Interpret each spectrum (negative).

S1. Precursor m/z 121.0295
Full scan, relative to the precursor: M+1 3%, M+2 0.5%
121.0296 [1.000] = C7H5O2- precursor, 93.0346 [0.034] = C6H5O- (loss of CO), 69.9082 [0.016], 100.8765 [0.014]
Which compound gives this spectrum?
C7H5O2-; most likely C7H6O2 as [M-H]-. No structure assigned. Estimated probability 0.90. RT 37.0 min.
Possible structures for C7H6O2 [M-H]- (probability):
3-Hydroxybenzaldehyde, O=Cc1cccc(O)c1 0.34
2-hydroxy-4-methylidenecyclohexa-2,5-dien-1-one, C=C1C=CC(=O)C(O)=C1 0.05
2-Hydroxybenzaldehyde, O=Cc1ccccc1O 0.04
other 0.57

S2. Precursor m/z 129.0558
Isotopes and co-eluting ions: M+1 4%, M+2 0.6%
129.0558 [1.000] = C6H9O3- precursor, 59.0133 [0.495] = C2H3O2- (loss of C4H6O), 85.0293 [0.374] = C4H5O2- (loss of C2H4O), 111.0452 [0.325] = C6H7O2- (loss of H2O), 57.0340 [0.306] = C3H5O- (loss of C3H4O2), 85.0657 [0.208] = C5H9O- (loss of CO2), 83.0502 [0.054] = C5H7O- (loss of CH2O2), 102.0824 [0.038], 50.9099 [0.034], 63.8975 [0.031], 63.9446 [0.031]
What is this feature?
The ion is C6H9O3-. Estimated probability 1.00. RT 37.2 min.

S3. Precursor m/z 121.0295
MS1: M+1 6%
121.0296 [1.000] = C7H5O2- precursor, 93.0344 [0.025] = C6H5O- (loss of CO), 74.0822 [0.012], 105.0484 [0.012]
Which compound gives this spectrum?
C7H5O2-; most likely C7H6O2 as [M-H]-. No structure assigned. Estimated probability 0.90. RT 37.3 min.
Possible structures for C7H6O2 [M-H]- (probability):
3-Hydroxybenzaldehyde, O=Cc1cccc(O)c1 0.34
2-hydroxy-4-methylidenecyclohexa-2,5-dien-1-one, C=C1C=CC(=O)C(O)=C1 0.05
2-Hydroxybenzaldehyde, O=Cc1ccccc1O 0.04
other 0.57

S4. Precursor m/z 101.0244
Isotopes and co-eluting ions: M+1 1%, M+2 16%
57.0340 [1.000] = C3H5O- (loss of CO2), 101.0245 [0.541] = C4H5O3- precursor, 68.9978 [0.469] = C3HO2- (loss of CH4O), 81.0819 [0.105], 56.0577 [0.084]
Annotation?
The ion is C4H5O3-. Estimated probability 1.00. RT 37.3 min.

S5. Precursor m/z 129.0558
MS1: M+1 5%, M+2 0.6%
129.0558 [1.000] = C6H9O3- precursor, 59.0133 [0.623] = C2H3O2- (loss of C4H6O), 85.0294 [0.424] = C4H5O2- (loss of C2H4O), 57.0340 [0.414] = C3H5O- (loss of C3H4O2), 85.0658 [0.347] = C5H9O- (loss of CO2), 111.0452 [0.269] = C6H7O2- (loss of H2O), 83.0500 [0.173] = C5H7O- (loss of CH2O2), 71.0133 [0.063] = C3H3O2- (loss of C3H6O), 73.0292 [0.057] = C3H5O2- (loss of C3H4O), 72.9926 [0.041] = C2HO3- (loss of C4H8), 64.0802 [0.035]
Which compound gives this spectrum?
The ion is C6H9O3-. Estimated probability 1.00. RT 37.3 min.

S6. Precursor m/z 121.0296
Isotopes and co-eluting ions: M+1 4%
121.0296 [1.000] = C7H5O2- precursor, 93.0345 [0.020] = C6H5O- (loss of CO), 77.0394 [0.012] = C6H5- (loss of CO2), 91.0159 [0.011], 72.0929 [0.010]
What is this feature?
C7H5O2-; most likely C7H6O2 as [M-H]-. No structure assigned. Estimated probability 0.95. RT 37.4 min.
Possible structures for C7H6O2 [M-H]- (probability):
2-ethynyl-2,3-dihydropyran-6-one, C#CC1CC=CC(=O)O1 0.05
3-Hydroxybenzaldehyde, O=Cc1cccc(O)c1 0.05
other 0.90

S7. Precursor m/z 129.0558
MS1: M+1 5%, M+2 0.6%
129.0558 [1.000] = C6H9O3- precursor, 59.0133 [0.506] = C2H3O2- (loss of C4H6O), 85.0294 [0.390] = C4H5O2- (loss of C2H4O), 111.0452 [0.342] = C6H7O2- (loss of H2O), 57.0340 [0.248] = C3H5O- (loss of C3H4O2), 85.0657 [0.241] = C5H9O- (loss of CO2), 83.0499 [0.099] = C5H7O- (loss of CH2O2), 106.9247 [0.046], 99.0087 [0.046] = C4H3O3- (loss of C2H6), 70.9101 [0.040]
Identity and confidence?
The ion is C6H9O3-. Estimated probability 1.00. RT 37.5 min.

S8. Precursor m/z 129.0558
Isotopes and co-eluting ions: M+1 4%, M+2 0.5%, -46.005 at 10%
129.0558 [1.000] = C6H9O3- precursor, 59.0133 [0.552] = C2H3O2- (loss of C4H6O), 85.0293 [0.493] = C4H5O2- (loss of C2H4O), 57.0340 [0.383] = C3H5O- (loss of C3H4O2), 85.0658 [0.342] = C5H9O- (loss of CO2), 111.0453 [0.293] = C6H7O2- (loss of H2O), 83.0501 [0.108] = C5H7O- (loss of CH2O2), 110.8855 [0.050]
Best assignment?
The ion is C6H9O3-. Estimated probability 1.00. RT 37.6 min.

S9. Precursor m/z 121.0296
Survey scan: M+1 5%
121.0296 [1.000] = C7H5O2- precursor, 93.0347 [0.031] = C6H5O- (loss of CO), 99.0164 [0.014], 68.9520 [0.012]
What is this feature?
C7H5O2-; most likely C7H6O2 as [M-H]-. No structure assigned. Estimated probability 0.94. RT 37.6 min.
Possible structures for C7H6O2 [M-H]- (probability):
3-Hydroxybenzaldehyde, O=Cc1cccc(O)c1 0.30
2-hydroxy-4-methylidenecyclohexa-2,5-dien-1-one, C=C1C=CC(=O)C(O)=C1 0.05
2-Hydroxybenzaldehyde, O=Cc1ccccc1O 0.04
other 0.61

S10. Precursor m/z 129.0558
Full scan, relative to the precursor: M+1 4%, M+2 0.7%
129.0558 [1.000] = C6H9O3- precursor, 59.0133 [0.677] = C2H3O2- (loss of C4H6O), 85.0293 [0.435] = C4H5O2- (loss of C2H4O), 111.0453 [0.323] = C6H7O2- (loss of H2O), 57.0340 [0.307] = C3H5O- (loss of C3H4O2), 85.0657 [0.281] = C5H9O- (loss of CO2), 71.0134 [0.051] = C3H3O2- (loss of C3H6O), 83.0500 [0.048] = C5H7O- (loss of CH2O2), 64.9241 [0.041]
Identity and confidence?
The ion is C6H9O3-. Estimated probability 1.00. RT 38.0 min.

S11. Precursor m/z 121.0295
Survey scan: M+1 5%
121.0296 [1.000] = C7H5O2- precursor, 93.0345 [0.073] = C6H5O- (loss of CO), 102.9314 [0.016], 92.0269 [0.015] = C6H4O-•, 117.0899 [0.015]
Annotation?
C7H5O2-; most likely C7H6O2 as [M-H]-. No structure assigned. Estimated probability 0.98. RT 38.0 min.
Possible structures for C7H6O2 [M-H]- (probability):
2-Hydroxybenzaldehyde, O=Cc1ccccc1O 0.27
3-Hydroxybenzaldehyde, O=Cc1cccc(O)c1 0.04
other 0.69

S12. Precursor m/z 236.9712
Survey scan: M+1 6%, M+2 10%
59.0133 [1.000] = C2H3O2- (loss of C4H2O6S), 194.9820 [0.146], 133.9685 [0.104], 177.9580 [0.049]
What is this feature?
Level 4: C6H6O8S | [M-H]-. RT 38.1 min.

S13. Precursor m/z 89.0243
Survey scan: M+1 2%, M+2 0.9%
89.0243 [1.000] = C3H5O3- precursor, 59.0133 [0.465] = C2H3O2- (loss of CH2O), 60.9926 [0.360] = CHO3- (loss of C2H4), 71.0135 [0.028] = C3H3O2- (loss of H2O), 59.0656 [0.023], 70.8919 [0.020]
What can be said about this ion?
C3H5O3-; most likely C3H6O3 as [M-H]-. No structure assigned. Estimated probability 0.89. RT 38.2 min.
Possible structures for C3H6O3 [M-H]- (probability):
3-hydroxypropionic acid, O=C(O)CCO 0.49
Dihydroxyacetone, O=C(CO)CO 0.14
oxetane-2,2-diol, OC1(O)CCO1 0.03
other 0.34

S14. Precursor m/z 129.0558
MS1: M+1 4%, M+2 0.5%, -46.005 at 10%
129.0559 [1.000] = C6H9O3- precursor, 59.0133 [0.736] = C2H3O2- (loss of C4H6O), 85.0294 [0.370] = C4H5O2- (loss of C2H4O), 111.0451 [0.359] = C6H7O2- (loss of H2O), 57.0339 [0.340] = C3H5O- (loss of C3H4O2), 85.0657 [0.286] = C5H9O- (loss of CO2), 83.0500 [0.095] = C5H7O- (loss of CH2O2), 73.0290 [0.066] = C3H5O2- (loss of C3H4O), 94.9881 [0.043], 51.0216 [0.039]
Which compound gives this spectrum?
The ion is C6H9O3-. Estimated probability 1.00. RT 38.2 min.

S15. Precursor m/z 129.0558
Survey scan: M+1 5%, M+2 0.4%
129.0559 [1.000] = C6H9O3- precursor, 59.0133 [0.619] = C2H3O2- (loss of C4H6O), 85.0657 [0.370] = C5H9O- (loss of CO2), 85.0293 [0.361] = C4H5O2- (loss of C2H4O), 57.0340 [0.342] = C3H5O- (loss of C3H4O2), 111.0451 [0.323] = C6H7O2- (loss of H2O), 83.0500 [0.044] = C5H7O- (loss of CH2O2), 78.9088 [0.038], 102.0083 [0.037]
What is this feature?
The ion is C6H9O3-. Estimated probability 1.00. RT 38.3 min.

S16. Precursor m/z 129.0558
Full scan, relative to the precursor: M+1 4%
129.0559 [1.000] = C6H9O3- precursor, 59.0133 [0.563] = C2H3O2- (loss of C4H6O), 85.0294 [0.404] = C4H5O2- (loss of C2H4O), 111.0452 [0.297] = C6H7O2- (loss of H2O), 57.0340 [0.256] = C3H5O- (loss of C3H4O2), 85.0657 [0.242] = C5H9O- (loss of CO2), 83.0500 [0.077] = C5H7O- (loss of CH2O2), 73.0291 [0.048] = C3H5O2- (loss of C3H4O), 67.0500 [0.038], 94.9661 [0.036], 73.1023 [0.035], 71.0134 [0.034] = C3H3O2- (loss of C3H6O), 122.9677 [0.033]
Best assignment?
The ion is C6H9O3-. Estimated probability 1.00. RT 38.7 min.

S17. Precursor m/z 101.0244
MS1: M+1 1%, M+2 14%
57.0340 [1.000] = C3H5O- (loss of CO2), 101.0245 [0.602] = C4H5O3- precursor, 68.9978 [0.125] = C3HO2- (loss of CH4O), 90.0683 [0.100], 56.9944 [0.094], 65.9606 [0.077], 53.9789 [0.073], 57.9857 [0.071]
What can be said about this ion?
The ion is C4H5O3-. Estimated probability 1.00. RT 38.9 min.

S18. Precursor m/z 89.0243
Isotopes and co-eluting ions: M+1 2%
89.0243 [1.000] = C3H5O3- precursor, 59.0133 [0.440] = C2H3O2- (loss of CH2O), 60.9926 [0.168] = CHO3- (loss of C2H4), 73.0736 [0.019], 71.0135 [0.019] = C3H3O2- (loss of H2O), 68.9915 [0.018]
Best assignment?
C3H5O3-; most likely C3H6O3 as [M-H]-. No structure assigned. Estimated probability 0.89. RT 39.0 min.
Possible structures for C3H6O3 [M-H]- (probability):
3-hydroxypropionic acid, O=C(O)CCO 0.49
Dihydroxyacetone, O=C(CO)CO 0.14
oxetane-2,2-diol, OC1(O)CCO1 0.03
other 0.34

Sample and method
Sample origin: Mus musculus
Mass spectrometer: Thermo Exactive Plus Orbitrap
Treatment: LPS
Material: bone marrow-derived macrophages
Method: HILIC, negative mode
Genotype: wild type
Time: 9 h
This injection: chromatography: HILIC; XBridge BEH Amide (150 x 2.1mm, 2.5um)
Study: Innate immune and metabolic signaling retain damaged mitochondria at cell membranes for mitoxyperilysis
